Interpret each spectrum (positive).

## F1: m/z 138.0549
strong (>30%): 119.0489 120.0442 [C7H6NO+ loss of H2O] 121.0282 [C7H5O2+ loss of NH3] 138.0546 [C7H8NO2+ (precursor)]
medium (5-30%): 56.9650 81.0697 91.0541 93.0697 95.0489 [C6H7O+ loss of HNCO] 109.0283 [C6H5O2+ loss of CH3N] 109.0646 110.0599 [C6H8NO+ loss of CO] 111.0439 [C6H7O2+ loss of HCN] 127.0388
Call: Ion formula C7H8NO2+; adduct and structure open. Estimated probability 1.00. Eluted at 1.9 min.

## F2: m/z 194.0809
strong (>30%): 81.0698 [C6H9+] 95.0490 [C6H7O+ loss of C4H5NO2] 97.0283 [C5H5O2+ loss of C5H7NO] 109.0646 [C7H9O+ loss of C3H3NO2] 137.0595 [C8H9O2+ loss of C2H3NO]
medium (5-30%): 57.0337 [C3H5O+] 105.0697 [C8H9+ loss of C2H3NO3] 123.0439 [C7H7O2+ loss of C3H5NO] 133.0646 [C9H9O+ loss of CH3NO2] 149.0595 [C9H9O2+ loss of CH3NO] 151.0751 [C9H11O2+ loss of HNCO] 177.0544 [C10H9O3+ loss of NH3] 178.0859 179.0702
Call: Ion formula C10H12NO3+; adduct and structure open. Estimated probability 0.96. Eluted at 2.1 min.

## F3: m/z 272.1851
strong (>30%): 58.0653 [C3H8N+] 272.1852 [C14H26NO4+ (precursor)]
medium (5-30%): 81.0698 [C6H9+] 84.0807 [C5H10N+] 115.0388 [C5H7O3+] 123.1166 [C9H15+] 140.1431 [C9H18N+]
weak (<5%): 95.0854 [C7H11+]
Call: Ion C14H26NO4+, likely [M+H]+ of C14H25NO4; structure open. Class: Fatty Acyls. Estimated probability 0.96. Eluted at 2.2 min.
Ranked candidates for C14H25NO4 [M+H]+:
COC(=O)CCC(=O)OC1CC(C)(C)NC(C)(C)C1 (25%)
CC1(C)CC(OC(=O)CCCC(=O)O)CC(C)(C)N1 (23%)
CC(CC(=O)OC1CC(C)(C)NC(C)(C)C1)C(=O)O (4%)
not listed (48%)

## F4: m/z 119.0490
strong (>30%): 91.0541 [C7H7+ loss of CO] 92.0493 119.0490 [C8H7O+ (precursor)]
medium (5-30%): 65.0386 [C5H5+ loss of C3H2O]
Call: Ion formula C8H7O+; adduct and structure open. Estimated probability 0.99. Eluted at 1.9 min.

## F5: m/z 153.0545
strong (>30%): 79.0541 [C6H7+ loss of C2H2O3] 97.0647 [C6H9O+ loss of C2O2] 107.0490 [C7H7O+ loss of CH2O2] 110.0599 111.0439 [C6H7O2+ loss of C2H2O] 125.0595 [C7H9O2+ loss of CO] 153.0544 [C8H9O3+ (precursor)]
medium (5-30%): 65.0386 [C5H5+ loss of C3H4O3] 83.0490 [C5H7O+ loss of C3H2O2] 93.0334 [C6H5O+ loss of C2H4O2] 93.0698 95.0490 [C6H7O+ loss of C2H2O2] 107.0854 135.0439 [C8H7O2+ loss of H2O]
Call: Ion formula C8H9O3+; adduct and structure open. Estimated probability 1.00. Eluted at 2.4 min.

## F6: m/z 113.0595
strong (>30%): 69.0335 [C4H5O+ loss of C2H4O] 113.0595 [C6H9O2+ (precursor)]
medium (5-30%): 57.0701 [C4H9+ loss of C2O2] 67.0543 [C5H7+ loss of CH2O2] 68.0495 70.0287 71.0127 [C3H3O2+ loss of C3H6] 71.0491 [C4H7O+ loss of C2H2O] 72.9370 85.0647 [C5H9O+ loss of CO] 90.9476 95.0490 [C6H7O+ loss of H2O] 96.0079 96.0806
Call: Ion formula C6H9O2+; adduct and structure open. Estimated probability 1.00. Eluted at 1.9 min.
Ranked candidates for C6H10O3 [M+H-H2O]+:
(Hydroxyethyl)methacrylate, C=C(C)C(=O)OCCO (14%)
not listed (86%)

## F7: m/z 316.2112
strong (>30%): 102.0911 [C5H12NO+] 316.2109 [C16H30NO5+ (precursor)]
medium (5-30%): 62.0602 [C2H8NO+] 81.0698 [C6H9+] 123.1166 [C9H15+]
Call: Ion C16H30NO5+, likely [M+H]+ of C16H29NO5; structure open. Estimated probability 0.91. Eluted at 2.3 min.
Ranked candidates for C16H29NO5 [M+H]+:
COC(=O)CCC(=O)OCCN1C(C)(C)CC(O)CC1(C)C (11%)
CC1(C)CC(OC(=O)CCCC(=O)O)CC(C)(C)N1CCO (in silico) (3%)
COC(=O)CCC(=O)OC1CC(C)(C)N(CCO)C(C)(C)C1 (in silico) (3%)
not listed (83%)

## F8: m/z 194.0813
strong (>30%): 81.0697 [C6H9+] 109.0646 [C7H9O+ loss of C3H3NO2] 137.0595 [C8H9O2+ loss of C2H3NO]
medium (5-30%): 79.0541 [C6H7+] 95.0489 [C6H7O+ loss of C4H5NO2] 97.0283 [C5H5O2+ loss of C5H7NO] 105.0697 [C8H9+ loss of C2H3NO3] 113.9635 123.0438 [C7H7O2+ loss of C3H5NO] 133.0645 [C9H9O+ loss of CH3NO2] 151.0750 [C9H11O2+ loss of HNCO] 165.0881 178.0859 179.0700
Call: Ion formula C10H12NO3+; adduct and structure open. Estimated probability 0.96. Eluted at 1.7 min.

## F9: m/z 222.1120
strong (>30%): 58.0653 [C3H8N+] 97.0885 102.0912 [C5H12NO+] 111.0439 [C6H7O2+] 135.0803 [C9H11O+ loss of C3H5NO2] 149.0231 [C8H5O3+ loss of C4H11N] 163.0386 [C9H7O3+ loss of C3H9N] 163.0750 [C10H11O2+ loss of C2H5NO] 180.1015 [C10H14NO2+ loss of C2H2O] 181.0856 [C10H13O3+ loss of C2H3N] 222.1119 [C12H16NO3+ (precursor)]
medium (5-30%): 145.0646 [C10H9O+ loss of C2H7NO2] 147.0438 [C9H7O2+ loss of C3H9NO] 162.0909 [C10H12NO+ loss of C2H4O2]
Call: Ion formula C12H16NO3+; adduct and structure open. Estimated probability 1.00. Eluted at 1.8 min.

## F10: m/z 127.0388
strong (>30%): 81.0334 [C5H5O+ loss of CH2O2] 109.0283 [C6H5O2+ loss of H2O] 127.0389 [C6H7O3+ (precursor)]
medium (5-30%): 53.0389 [C4H5+ loss of C2H2O3] 81.0698 85.0283 [C4H5O2+ loss of C2H2O] 85.0508 86.0963 109.0646
weak (<5%): 69.0335 [C4H5O+ loss of C2H2O2] 71.0491 [C4H7O+ loss of C2O2] 82.0650 85.0647 99.0441 [C5H7O2+ loss of CO]
Call: Ion formula C6H7O3+; adduct and structure open. Estimated probability 1.00. Eluted at 2.4 min.

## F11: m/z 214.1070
strong (>30%): 172.0965 [C8H14NO3+ loss of C2H2O]
medium (5-30%): 57.0701 [C4H9+] 81.0698 [C6H9+] 85.0646 [C5H9O+] 86.0963 95.0490 [C6H7O+] 107.0490 [C7H7O+] 139.0727 149.9402 151.0733 214.1071 [C10H16NO4+ (precursor)]
weak (<5%): 95.0854 [C7H11+] 119.0490 [C8H7O+ loss of C2H9NO3] 173.1000
Call: Ion formula C10H16NO4+; adduct and structure open. Estimated probability 1.00. Eluted at 1.9 min.

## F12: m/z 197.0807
strong (>30%): 81.0698 [C6H9+] 109.0646 [C7H9O+ loss of C3H4O3] 125.0231 [C6H5O3+ loss of C4H8O] 137.0595 [C8H9O2+ loss of C2H4O2] 153.0907 [C9H13O2+ loss of CO2] 197.0806 [C10H13O4+ (precursor)]
medium (5-30%): 95.0490 [C6H7O+] 97.0283 [C5H5O2+] 125.0595 [C7H9O2+ loss of C3H4O2] 139.0387 [C7H7O3+ loss of C3H6O] 139.0751 [C8H11O2+ loss of C2H2O2] 142.0496 180.1016 181.0856
Call: Ion formula C10H13O4+; adduct and structure open. Estimated probability 1.00. Eluted at 1.8 min.

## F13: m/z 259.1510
strong (>30%): 165.0880 [C6H9N6+ loss of C3H10O3] 195.0986 [C7H11N6O+ loss of C2H8O2]
medium (5-30%): 101.0596 [C5H9O2+] 151.0724 227.1246 [C8H15N6O2+ loss of CH4O] 231.0647
weak (<5%): 69.0335 [C4H5O+]
Call: Ion C9H19N6O3+, likely [M+H]+ of C9H18N6O3; structure open. Class: Triazines. Estimated probability 0.96. Eluted at 1.7 min.
Ranked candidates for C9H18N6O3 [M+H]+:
COCNc1nc(NCOC)nc(NCOC)n1 (45%)
COCNc1nc(N)nc(N(COC)COC)n1 (24%)
not listed (31%)

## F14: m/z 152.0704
strong (>30%): 107.0490 [C7H7O+ loss of CH3NO] 110.0599 [C6H8NO+ loss of C2H2O]
medium (5-30%): 79.0541 [C6H7+ loss of C2H3NO2] 83.0490 [C5H7O+ loss of C3H3NO] 95.0490 [C6H7O+ loss of C2H3NO] 105.0697 107.0853 135.0439 [C8H7O2+ loss of NH3] 152.0695 [C8H10NO2+ (precursor)]
weak (<5%): 93.0697 [C7H9+ loss of CHNO2] 111.0632 125.0231
Call: Ion formula C8H10NO2+; adduct and structure open. Estimated probability 1.00. Eluted at 1.7 min.

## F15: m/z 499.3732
strong (>30%): 116.1068 [C6H14NO+] 499.3730 [C27H51N2O6+ (precursor)]
medium (5-30%): 84.0807 [C5H10N+] 123.1167 [C9H15+] 142.1221 [C8H16NO+] 184.1693 [C11H22NO+] 198.1847 [C12H24NO+] 202.1072 [C9H16NO4+] 302.1961 [C15H28NO5+] 399.2852 [C21H39N2O5+]
Call: Ion C27H51N2O6+, likely [M+H]+ of C27H50N2O6; structure open. Estimated probability 0.93. Eluted at 2.0 min.

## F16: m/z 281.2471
strong (>30%): 55.0545 [C4H7+] 57.0701 [C4H9+] 69.0699 [C5H9+] 81.0698 [C6H9+] 83.0854 [C6H11+] 95.0854 [C7H11+] 97.1011 [C7H13+] 109.1011 [C8H13+] 111.1167 [C8H15+] 147.1166 [C11H15+] 217.0379 245.2261 [C18H29+ loss of 2 H2O] 258.0913 263.2368 [C18H31O+ loss of H2O]
Call: Ion formula C18H33O2+; adduct and structure open. Class: Fatty Acyls. Estimated probability 1.00. Eluted at 1.8 min.

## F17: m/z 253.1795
strong (>30%): 69.0699 [C5H9+] 81.0698 [C6H9+] 95.0854 [C7H11+] 107.0853 [C8H11+] 109.1010 [C8H13+] 119.0855 [C9H11+] 121.1011 167.1064 [C10H15O2+ loss of C5H10O] 193.0494 212.1277 235.0957 235.1689 [C15H23O2+ loss of H2O] 253.1794 [C15H25O3+ (precursor)]
medium (5-30%): 123.0802 [C8H11O+]
Call: Ion formula C15H25O3+; adduct and structure open. Estimated probability 1.00. Eluted at 2.2 min.

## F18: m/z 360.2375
strong (>30%): 116.1068 [C6H14NO+] 360.2373 [C18H34NO6+ (precursor)]
medium (5-30%): 76.0756 [C3H10NO+] 81.0698 [C6H9+] 84.0807 [C5H10N+] 123.1166 [C9H15+] 142.1224 [C8H16NO+] 145.0493 [C6H9O4+] 216.1227 [C10H18NO4+]
weak (<5%): 73.0283 [C3H5O2+] 319.0783
Call: Ion C18H34NO6+, likely [M+H]+ of C18H33NO6; structure open. Estimated probability 0.95. Eluted at 2.2 min.

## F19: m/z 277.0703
strong (>30%): 231.0649 [C13H11O4+ loss of CH2O2] 259.0597 [C14H11O5+ loss of H2O]
medium (5-30%): 163.1477 189.0544 [C11H9O3+ loss of C3H4O3] 203.0698 [C12H11O3+ loss of C2H2O3] 216.1013 217.0493 [C12H9O4+ loss of C2H4O2] 260.0627 260.0911 277.0690 [C14H13O6+ (precursor)]
weak (<5%): 233.0802 [C13H13O4+ loss of CO2] 234.1124
Call: Ion C14H13O6+, likely [M+H]+ of C14H12O6; structure open. Estimated probability 0.91. Eluted at 2.4 min.

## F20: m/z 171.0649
strong (>30%): 125.0595 [C7H9O2+ loss of CH2O2] 148.9767 171.0652 [C8H11O4+ (precursor)]
medium (5-30%): 72.0443 83.0490 [C5H7O+ loss of C3H4O3] 89.0708 97.0647 [C6H9O+ loss of C2H2O3] 107.0854 111.0439 [C6H7O2+ loss of C2H4O2] 112.0519 129.0544 [C6H9O3+ loss of C2H2O] 130.9662 148.0182 153.0544 [C8H9O3+ loss of H2O]
Call: Ion C8H11O4+, likely [M+H]+ of C8H10O4; structure open. Estimated probability 0.98. Eluted at 2.4 min.
Ranked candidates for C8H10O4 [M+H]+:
Penicillic acid, C=C(C)C(=O)C(=CC(=O)O)OC (15%)
5-hydroxy-4-methoxy-5-prop-1-en-2-ylfuran-2-one, C=C(C)C1(O)OC(=O)C=C1OC (6%)
not listed (79%)

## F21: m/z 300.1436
strong (>30%): 101.0596 [C5H9O2+] 129.0544 [C6H9O3+]
medium (5-30%): 83.0490 [C5H7O+] 95.0854 [C7H11+] 121.0285 [C7H5O2+] 128.0706 259.0578 282.1342
weak (<5%): 57.0701 [C4H9+] 73.0282 [C3H5O2+] 81.0699 [C6H9+] 87.0440 [C4H7O2+] 146.0806 217.0853 [C13H13O3+ loss of CH9NO3]
Call: Ion C14H22NO6+, likely [M+NH4]+ of C14H18O6; structure open. Estimated probability 0.98. Eluted at 2.3 min.

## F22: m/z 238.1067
strong (>30%): 198.1122 238.1070 [C12H16NO4+ (precursor)]
medium (5-30%): 81.0699 [C6H9+] 83.0490 [C5H7O+] 95.0490 [C6H7O+] 95.0854 [C7H11+] 109.1011 [C8H13+] 113.0595 [C6H9O2+] 134.0599 [C8H8NO+] 135.0439 [C8H7O2+] 161.0594 [C10H9O2+ loss of C2H7NO2] 179.0700 [C10H11O3+ loss of C2H5NO] 197.0805 [C10H13O4+ loss of C2H3N] 219.1740
Call: Best ion formula, uncertain: C12H16NO4+. Estimated probability 0.70. Eluted at 1.7 min.

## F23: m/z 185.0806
strong (>30%): 125.0595 [C7H9O2+ loss of C2H4O2] 139.0751 [C8H11O2+ loss of CH2O2] 141.0544 [C7H9O3+ loss of C2H4O] 167.0699 [C9H11O3+ loss of H2O] 185.0807 [C9H13O4+ (precursor)]
medium (5-30%): 57.0706 [C4H9+] 84.9595 97.0646 [C6H9O+ loss of C3H4O3] 102.0548 102.0912 111.0439 [C6H7O2+ loss of C3H6O2] 111.0802 [C7H11O+ loss of C2H2O3] 121.1010 125.0232 [C6H5O3+ loss of C3H8O]
Call: Ion C9H13O4+, likely [M+H]+ of C9H12O4; structure open. Estimated probability 0.91. Eluted at 2.0 min.

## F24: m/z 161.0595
strong (>30%): 105.0698 [C8H9+ loss of C2O2] 133.0646 [C9H9O+ loss of CO] 161.0595 [C10H9O2+ (precursor)]
medium (5-30%): 79.0541 [C6H7+ loss of C4H2O2] 91.0541 [C7H7+ loss of C3H2O2] 115.0541 [C9H7+ loss of CH2O2] 117.0698 [C9H9+ loss of CO2] 119.0490 [C8H7O+ loss of C2H2O]
weak (<5%): 55.0181 [C3H3O+] 69.0698 103.0541 [C8H7+ loss of C2H2O2] 106.0731 134.0681 138.0341
Call: Ion formula C10H9O2+; adduct and structure open. Estimated probability 1.00. Eluted at 2.1 min.

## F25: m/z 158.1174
strong (>30%): 95.0854 [C7H11+ loss of CH5NO2] 116.1068 [C6H14NO+ loss of C2H2O] 125.0023 158.1172 [C8H16NO2+ (precursor)]
medium (5-30%): 55.0545 [C4H7+] 55.9346 69.0698 [C5H9+ loss of C3H7NO2] 95.0490 [C6H7O+ loss of C2H9NO] 97.0646 [C6H9O+ loss of C2H7NO] 99.0439 [C5H7O2+ loss of C3H9N] 113.0595 [C6H9O2+ loss of C2H7N] 128.9506 140.1066 [C8H14NO+ loss of H2O] 146.9610
Call: Ion formula C8H16NO2+; adduct and structure open. Estimated probability 0.92. Eluted at 1.8 min.

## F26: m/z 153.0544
strong (>30%): 79.0541 [C6H7+ loss of C2H2O3] 107.0489 [C7H7O+ loss of CH2O2]
medium (5-30%): 81.0698 [C6H9+ loss of C2O3] 83.0490 [C5H7O+ loss of C3H2O2] 93.0697 95.0490 [C6H7O+ loss of C2H2O2] 97.0646 [C6H9O+ loss of C2O2] 107.0853 109.0282 [C6H5O2+ loss of C2H4O] 110.0598 111.0439 [C6H7O2+ loss of C2H2O] 125.0596 [C7H9O2+ loss of CO] 135.0438 [C8H7O2+ loss of H2O] 153.0545 [C8H9O3+ (precursor)]
Call: Ion C8H9O3+, likely [M+H]+ of C8H8O3; structure open. Estimated probability 0.96. Eluted at 2.0 min.
Ranked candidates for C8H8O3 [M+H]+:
6,8a-dihydro-4aH-pyrano[3,2-b]pyran-2-one, O=C1C=CC2OCC=CC2O1 (6%)
CC1OC1C=C1C=CC(=O)O1 (in silico) (6%)
5-[(E)-4-hydroxybut-2-enylidene]furan-2-one, O=C1C=CC(=CC=CCO)O1 (3%)
not listed (85%)

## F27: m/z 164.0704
strong (>30%): 123.0439 [C7H7O2+ loss of C2H3N] 164.0700 [C9H10NO2+ (precursor)]
medium (5-30%): 79.0541 [C6H7+ loss of C3H3NO2] 91.0541 [C7H7+ loss of C2H3NO2] 93.0334 [C6H5O+ loss of C3H5NO] 93.0698 [C7H9+ loss of C2HNO2] 105.0698 [C8H9+ loss of CHNO2] 107.0490 [C7H7O+ loss of C2H3NO] 117.0697 119.0854 135.0805 145.0646 147.0439 [C9H7O2+ loss of NH3] 147.0803
Call: Ion formula C9H10NO2+; adduct and structure open. Estimated probability 0.97. Eluted at 2.1 min.

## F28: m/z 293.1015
strong (>30%): 257.0803 [C15H13O4+ loss of 2 H2O] 275.0909 [C15H15O5+ loss of H2O]
medium (5-30%): 97.0647 101.0596 113.0594 129.0544 201.0909 [C13H13O2+ loss of C2H4O4] 213.0905 [C14H13O2+ loss of CH4O4] 229.0858 [C14H13O3+ loss of CH2O2 + H2O] 239.0697 [C15H11O3+ loss of 3 H2O] 241.1066 258.0836
weak (<5%): 239.0912 293.1011 [C15H17O6+ (precursor)]
Call: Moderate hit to Altenuene, O1C(=O)c2c(O)cc(OC)cc2C2=CC(O)C(O)CC12C; C15H16O6 as [M+H]+. The formula is firmer than the structure. Compound class: Benzopyrans. Eluted at 1.6 min.

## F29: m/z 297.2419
strong (>30%): 67.0543 [C5H7+] 69.0699 [C5H9+] 71.0854 [C5H11+] 81.0698 [C6H9+] 95.0854 [C7H11+] 97.1011 [C7H13+] 99.0803 [C6H11O+] 109.1009 [C8H13+] 173.0546 205.0807 233.0102 237.1067 256.2626 279.2312 [C18H31O2+ loss of H2O]
Call: Ion formula C18H33O3+; adduct and structure open. Estimated probability 1.00. Eluted at 2.0 min.

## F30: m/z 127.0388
strong (>30%): 81.0334 [C5H5O+ loss of CH2O2] 127.0389 [C6H7O3+ (precursor)]
medium (5-30%): 53.0388 [C4H5+ loss of C2H2O3] 71.0491 [C4H7O+ loss of C2O2] 81.0698 99.0440 [C5H7O2+ loss of CO] 109.0283 [C6H5O2+ loss of H2O]
weak (<5%): 67.0542 69.0335 [C4H5O+ loss of C2H2O2] 82.0650 85.0283 [C4H5O2+ loss of C2H2O] 85.0508 85.0647 109.0647
Call: Ion formula C6H7O3+; adduct and structure open. Estimated probability 1.00. Eluted at 1.8 min.

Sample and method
Organism: Alternaria
Instrument: Q Exactive
Study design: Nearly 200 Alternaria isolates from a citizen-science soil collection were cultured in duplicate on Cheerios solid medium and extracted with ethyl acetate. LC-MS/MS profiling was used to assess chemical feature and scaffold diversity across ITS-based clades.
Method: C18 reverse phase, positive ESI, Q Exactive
Extract: ethyl acetate
Material: fungal culture extract
Time: 3 weeks
Title: Chemical and Genetic Fungal Diversity
Accession: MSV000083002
